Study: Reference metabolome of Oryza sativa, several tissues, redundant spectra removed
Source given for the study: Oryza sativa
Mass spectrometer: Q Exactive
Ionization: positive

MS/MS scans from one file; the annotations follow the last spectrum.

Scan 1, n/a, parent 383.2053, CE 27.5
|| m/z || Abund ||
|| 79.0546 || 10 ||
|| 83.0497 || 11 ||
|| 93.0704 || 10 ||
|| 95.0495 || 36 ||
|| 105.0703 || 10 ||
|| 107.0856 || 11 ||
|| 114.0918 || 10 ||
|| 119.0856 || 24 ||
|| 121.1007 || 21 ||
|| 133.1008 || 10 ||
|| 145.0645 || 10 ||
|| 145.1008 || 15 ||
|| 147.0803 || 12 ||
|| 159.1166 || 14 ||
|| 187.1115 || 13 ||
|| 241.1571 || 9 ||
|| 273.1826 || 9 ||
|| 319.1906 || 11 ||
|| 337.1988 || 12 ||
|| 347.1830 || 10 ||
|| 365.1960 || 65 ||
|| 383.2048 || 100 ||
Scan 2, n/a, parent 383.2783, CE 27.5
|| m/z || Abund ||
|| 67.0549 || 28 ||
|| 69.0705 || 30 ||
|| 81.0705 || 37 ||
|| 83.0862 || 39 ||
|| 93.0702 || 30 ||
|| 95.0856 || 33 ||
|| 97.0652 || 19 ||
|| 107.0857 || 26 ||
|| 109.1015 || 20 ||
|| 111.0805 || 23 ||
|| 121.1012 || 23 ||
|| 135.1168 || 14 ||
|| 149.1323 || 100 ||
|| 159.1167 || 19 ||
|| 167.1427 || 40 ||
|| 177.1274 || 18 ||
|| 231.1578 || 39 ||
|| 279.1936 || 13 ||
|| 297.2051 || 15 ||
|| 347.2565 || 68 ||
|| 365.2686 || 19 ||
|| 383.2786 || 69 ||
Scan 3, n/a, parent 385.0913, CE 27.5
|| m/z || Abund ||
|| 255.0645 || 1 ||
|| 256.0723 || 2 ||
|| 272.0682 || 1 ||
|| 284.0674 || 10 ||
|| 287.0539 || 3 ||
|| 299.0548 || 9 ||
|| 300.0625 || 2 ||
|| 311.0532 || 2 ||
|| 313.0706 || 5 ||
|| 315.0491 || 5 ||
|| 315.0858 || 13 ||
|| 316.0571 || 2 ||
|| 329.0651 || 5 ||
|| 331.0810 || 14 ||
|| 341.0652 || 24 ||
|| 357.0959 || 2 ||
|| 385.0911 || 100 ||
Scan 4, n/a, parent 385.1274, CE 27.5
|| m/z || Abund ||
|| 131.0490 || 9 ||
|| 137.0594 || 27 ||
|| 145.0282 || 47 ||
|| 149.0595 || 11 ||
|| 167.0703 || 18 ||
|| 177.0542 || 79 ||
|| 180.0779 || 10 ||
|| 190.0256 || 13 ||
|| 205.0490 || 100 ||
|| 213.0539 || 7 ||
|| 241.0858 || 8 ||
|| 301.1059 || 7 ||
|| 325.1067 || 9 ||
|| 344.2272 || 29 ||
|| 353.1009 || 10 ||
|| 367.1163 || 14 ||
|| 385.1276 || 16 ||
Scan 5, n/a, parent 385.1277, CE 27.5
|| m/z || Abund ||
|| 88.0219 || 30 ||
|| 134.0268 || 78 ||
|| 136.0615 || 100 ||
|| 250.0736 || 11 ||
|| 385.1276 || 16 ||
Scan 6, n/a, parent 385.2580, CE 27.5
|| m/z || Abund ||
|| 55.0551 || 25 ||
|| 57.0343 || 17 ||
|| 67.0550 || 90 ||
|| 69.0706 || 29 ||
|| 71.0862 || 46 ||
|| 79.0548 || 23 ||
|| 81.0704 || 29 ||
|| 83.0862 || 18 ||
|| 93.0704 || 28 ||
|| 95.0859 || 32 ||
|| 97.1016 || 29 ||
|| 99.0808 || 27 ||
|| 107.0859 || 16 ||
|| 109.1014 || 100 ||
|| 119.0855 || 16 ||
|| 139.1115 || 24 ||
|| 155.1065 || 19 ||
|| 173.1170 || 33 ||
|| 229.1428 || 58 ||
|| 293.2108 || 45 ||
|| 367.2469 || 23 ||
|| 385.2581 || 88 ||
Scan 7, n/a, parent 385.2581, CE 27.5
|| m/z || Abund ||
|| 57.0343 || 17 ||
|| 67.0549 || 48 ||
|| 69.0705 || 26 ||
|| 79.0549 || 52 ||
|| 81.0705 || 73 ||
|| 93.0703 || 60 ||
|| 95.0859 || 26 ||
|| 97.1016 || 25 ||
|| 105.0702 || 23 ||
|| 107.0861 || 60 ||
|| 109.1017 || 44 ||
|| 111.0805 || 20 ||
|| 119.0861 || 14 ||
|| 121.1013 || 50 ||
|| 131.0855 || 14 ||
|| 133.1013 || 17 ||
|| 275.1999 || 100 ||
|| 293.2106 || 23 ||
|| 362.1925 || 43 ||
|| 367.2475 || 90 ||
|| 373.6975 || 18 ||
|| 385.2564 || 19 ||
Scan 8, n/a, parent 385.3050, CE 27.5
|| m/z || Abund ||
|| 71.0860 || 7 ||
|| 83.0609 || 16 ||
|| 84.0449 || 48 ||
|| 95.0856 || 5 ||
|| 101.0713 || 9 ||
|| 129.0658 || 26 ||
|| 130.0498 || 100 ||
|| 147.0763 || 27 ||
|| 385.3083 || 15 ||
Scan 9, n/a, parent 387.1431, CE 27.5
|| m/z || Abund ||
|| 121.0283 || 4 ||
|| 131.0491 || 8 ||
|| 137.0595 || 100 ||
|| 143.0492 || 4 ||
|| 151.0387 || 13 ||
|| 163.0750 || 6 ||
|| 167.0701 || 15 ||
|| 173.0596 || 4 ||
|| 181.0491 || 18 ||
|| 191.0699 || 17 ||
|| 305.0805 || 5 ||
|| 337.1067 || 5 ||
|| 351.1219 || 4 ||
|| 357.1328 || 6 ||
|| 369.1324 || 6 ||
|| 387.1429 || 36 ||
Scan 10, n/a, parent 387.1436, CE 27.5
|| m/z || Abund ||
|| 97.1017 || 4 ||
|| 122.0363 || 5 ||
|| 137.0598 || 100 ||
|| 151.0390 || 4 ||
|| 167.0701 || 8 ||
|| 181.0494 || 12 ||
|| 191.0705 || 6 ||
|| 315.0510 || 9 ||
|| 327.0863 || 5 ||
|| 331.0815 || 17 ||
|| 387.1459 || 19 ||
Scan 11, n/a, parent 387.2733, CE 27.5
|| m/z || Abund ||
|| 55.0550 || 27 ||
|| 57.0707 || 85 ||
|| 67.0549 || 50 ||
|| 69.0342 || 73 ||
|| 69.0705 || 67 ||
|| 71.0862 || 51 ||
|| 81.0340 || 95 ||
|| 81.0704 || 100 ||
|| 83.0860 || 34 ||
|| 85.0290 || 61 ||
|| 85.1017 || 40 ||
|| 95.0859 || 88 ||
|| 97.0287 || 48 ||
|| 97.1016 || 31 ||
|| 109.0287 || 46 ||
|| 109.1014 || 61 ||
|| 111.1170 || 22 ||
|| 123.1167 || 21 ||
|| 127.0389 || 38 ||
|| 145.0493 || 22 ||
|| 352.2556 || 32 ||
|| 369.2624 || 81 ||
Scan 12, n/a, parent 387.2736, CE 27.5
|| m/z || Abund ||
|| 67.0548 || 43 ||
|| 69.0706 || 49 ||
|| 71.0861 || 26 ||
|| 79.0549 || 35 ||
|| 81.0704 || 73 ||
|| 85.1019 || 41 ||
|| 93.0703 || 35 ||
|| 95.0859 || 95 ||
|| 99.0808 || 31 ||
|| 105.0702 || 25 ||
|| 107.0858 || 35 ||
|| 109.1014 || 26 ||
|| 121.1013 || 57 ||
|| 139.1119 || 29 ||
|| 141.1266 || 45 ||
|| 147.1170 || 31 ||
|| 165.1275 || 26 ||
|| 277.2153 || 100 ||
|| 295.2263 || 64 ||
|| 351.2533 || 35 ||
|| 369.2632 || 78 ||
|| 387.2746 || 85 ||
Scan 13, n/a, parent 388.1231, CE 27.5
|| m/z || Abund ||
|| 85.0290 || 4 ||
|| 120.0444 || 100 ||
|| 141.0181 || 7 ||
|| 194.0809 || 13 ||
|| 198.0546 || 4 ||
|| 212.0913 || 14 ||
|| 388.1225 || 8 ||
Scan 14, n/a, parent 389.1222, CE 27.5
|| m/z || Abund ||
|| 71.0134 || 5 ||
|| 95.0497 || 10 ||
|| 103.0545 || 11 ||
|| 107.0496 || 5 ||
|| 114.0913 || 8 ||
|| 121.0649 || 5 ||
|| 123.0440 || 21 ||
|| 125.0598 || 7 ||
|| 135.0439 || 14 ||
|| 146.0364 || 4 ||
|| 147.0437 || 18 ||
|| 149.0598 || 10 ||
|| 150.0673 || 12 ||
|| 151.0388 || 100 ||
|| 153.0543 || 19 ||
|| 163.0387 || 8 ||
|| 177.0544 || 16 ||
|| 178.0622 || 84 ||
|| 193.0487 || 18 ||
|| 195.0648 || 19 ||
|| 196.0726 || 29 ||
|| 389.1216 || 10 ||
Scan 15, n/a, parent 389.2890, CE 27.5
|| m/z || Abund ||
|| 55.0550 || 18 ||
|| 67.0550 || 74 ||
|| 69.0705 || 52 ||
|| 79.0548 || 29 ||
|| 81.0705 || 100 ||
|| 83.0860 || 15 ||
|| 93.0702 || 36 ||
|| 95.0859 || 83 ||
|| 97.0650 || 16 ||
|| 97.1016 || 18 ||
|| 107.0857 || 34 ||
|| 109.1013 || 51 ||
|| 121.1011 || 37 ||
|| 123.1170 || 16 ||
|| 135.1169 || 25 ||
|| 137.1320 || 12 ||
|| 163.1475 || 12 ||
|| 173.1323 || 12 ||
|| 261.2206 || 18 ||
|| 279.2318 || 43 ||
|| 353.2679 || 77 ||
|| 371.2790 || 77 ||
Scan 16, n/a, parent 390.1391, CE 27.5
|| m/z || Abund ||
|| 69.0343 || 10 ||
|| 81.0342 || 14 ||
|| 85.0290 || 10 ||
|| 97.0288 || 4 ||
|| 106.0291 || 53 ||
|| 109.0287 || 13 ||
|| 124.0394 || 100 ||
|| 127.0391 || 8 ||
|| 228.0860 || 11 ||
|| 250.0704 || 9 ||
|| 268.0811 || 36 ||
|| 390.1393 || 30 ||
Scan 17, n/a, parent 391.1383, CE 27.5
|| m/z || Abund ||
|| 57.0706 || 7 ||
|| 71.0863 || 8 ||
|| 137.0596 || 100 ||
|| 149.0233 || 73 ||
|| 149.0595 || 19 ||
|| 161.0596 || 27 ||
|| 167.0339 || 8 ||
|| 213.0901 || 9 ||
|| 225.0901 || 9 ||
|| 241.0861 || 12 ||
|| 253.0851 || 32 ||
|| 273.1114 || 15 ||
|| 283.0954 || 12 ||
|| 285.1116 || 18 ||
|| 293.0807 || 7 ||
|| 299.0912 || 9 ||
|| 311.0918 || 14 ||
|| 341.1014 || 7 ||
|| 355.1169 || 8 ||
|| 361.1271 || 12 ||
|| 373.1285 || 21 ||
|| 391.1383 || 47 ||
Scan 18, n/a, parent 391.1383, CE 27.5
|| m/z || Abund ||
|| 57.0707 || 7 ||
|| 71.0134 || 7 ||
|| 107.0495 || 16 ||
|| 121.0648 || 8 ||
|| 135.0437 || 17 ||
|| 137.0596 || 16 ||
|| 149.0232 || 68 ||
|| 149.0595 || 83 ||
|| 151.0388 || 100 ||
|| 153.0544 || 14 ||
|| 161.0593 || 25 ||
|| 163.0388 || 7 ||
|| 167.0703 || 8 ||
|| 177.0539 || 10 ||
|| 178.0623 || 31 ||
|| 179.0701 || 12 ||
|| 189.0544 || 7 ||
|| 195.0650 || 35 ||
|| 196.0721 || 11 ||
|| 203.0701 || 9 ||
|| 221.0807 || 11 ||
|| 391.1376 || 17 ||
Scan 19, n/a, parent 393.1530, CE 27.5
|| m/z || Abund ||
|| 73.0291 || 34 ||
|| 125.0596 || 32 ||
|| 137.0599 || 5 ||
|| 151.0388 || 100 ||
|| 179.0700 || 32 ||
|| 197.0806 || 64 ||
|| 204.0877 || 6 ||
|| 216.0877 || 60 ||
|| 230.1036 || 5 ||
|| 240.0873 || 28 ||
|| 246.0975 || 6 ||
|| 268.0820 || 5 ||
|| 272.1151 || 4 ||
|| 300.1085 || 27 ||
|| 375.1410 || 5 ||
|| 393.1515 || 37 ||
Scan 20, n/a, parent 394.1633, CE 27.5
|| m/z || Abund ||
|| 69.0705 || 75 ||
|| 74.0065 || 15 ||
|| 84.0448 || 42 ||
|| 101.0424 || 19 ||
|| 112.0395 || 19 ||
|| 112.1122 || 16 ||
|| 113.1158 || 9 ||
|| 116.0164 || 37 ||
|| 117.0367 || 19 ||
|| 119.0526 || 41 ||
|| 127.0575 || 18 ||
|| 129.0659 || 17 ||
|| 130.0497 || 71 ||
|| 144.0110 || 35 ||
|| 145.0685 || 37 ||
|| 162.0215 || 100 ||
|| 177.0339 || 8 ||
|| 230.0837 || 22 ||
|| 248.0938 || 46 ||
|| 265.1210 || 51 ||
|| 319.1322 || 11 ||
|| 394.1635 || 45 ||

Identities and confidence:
1 (383.2053): Best ion formula, uncertain: C20H31O7+.
2 (383.2783): The ion is C22H39O5+.
3 (385.0913): Best ion formula, uncertain: C20H17O8+.
Chance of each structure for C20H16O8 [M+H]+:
0.11 COc1cc(O)c2c(=O)c3c(OC)cc4c(c3oc2c1OC)C1C=COC1O4
0.89 something else
4 (385.1274): Ion C21H21O7+, likely [M+H]+ of C21H20O7; structure open.
5 (385.1277): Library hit: S-adenosylhomocysteine; C14H20N6O5S; [M+H]+; Nc1ncnc2c1ncn2C1OC(CSCCC(N)C(=O)O)C(O)C1O. Belongs to Nucleosides, nucleotides, and analogues > 5-deoxyribonucleosides.
6 (385.2580): The ion is C21H37O6+.
7 (385.2581): The ion is C21H37O6+.
8 (385.3050): C21H40N2O4, seen as [M+H]+. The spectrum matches Gln-C16:0, CCCCCCCCCCCCCCCC(=O)NC(CCC(N)=O)C(=O)O (MSI level 2). Branching and double-bond position are not determined by this spectrum.
9 (387.1431): The ion is C21H23O7+.
10 (387.1436): Ion C21H23O7+, likely [M+H]+ of C21H22O7; structure open.
11 (387.2733): The ion is C21H39O6+.
12 (387.2736): Ion C21H39O6+, likely [M+H]+ of C21H38O6; structure open.
13 (388.1231): The ion is C16H22NO10+.
14 (389.1222): Ion C20H21O8+, likely [M+H]+ of C20H20O8; structure open.
Chance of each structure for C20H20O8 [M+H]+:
0.27 COc1cc(C2Oc3cc(C=CC=O)cc(OC)c3OC2CO)cc(O)c1O
0.73 something else
15 (389.2890): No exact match. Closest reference: MG 18:1 ([M+H]+ 357.2999), shifted by +31.9898 (+O2). So [M+H]+ of C21H40O6. The scaffold is a hypothesis.
16 (390.1391): The ion is C16H24NO10+.
17 (391.1383): Ion C20H23O8+, likely [M+H]+ of C20H22O8; structure open.
Chance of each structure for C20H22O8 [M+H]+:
0.14 COc1cc(C2Oc3c(OC)cc(C(=O)C(O)CO)cc3C2CO)ccc1O
0.86 something else
18 (391.1383): The ion is C20H23O8+.
19 (393.1530): The ion is C20H25O8+. Class: Organooxygen compounds.
20 (394.1633): Ion C15H28N3O7S+, likely [M+H]+ of C15H27N3O7S; structure open. Class: Carboxylic acids and derivatives.
Chance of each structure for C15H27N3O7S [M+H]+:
0.28 NC(CCC(=O)NC(CSCCCCCO)C(=O)NCC(=O)O)C(=O)O
0.06 CCCC(O)CSCC(NC(=O)CCC(N)C(=O)O)C(=O)NCC(=O)O
0.04 CC(C)(CCO)SCC(NC(=O)CCC(N)C(=O)O)C(=O)NCC(=O)O
0.62 something else
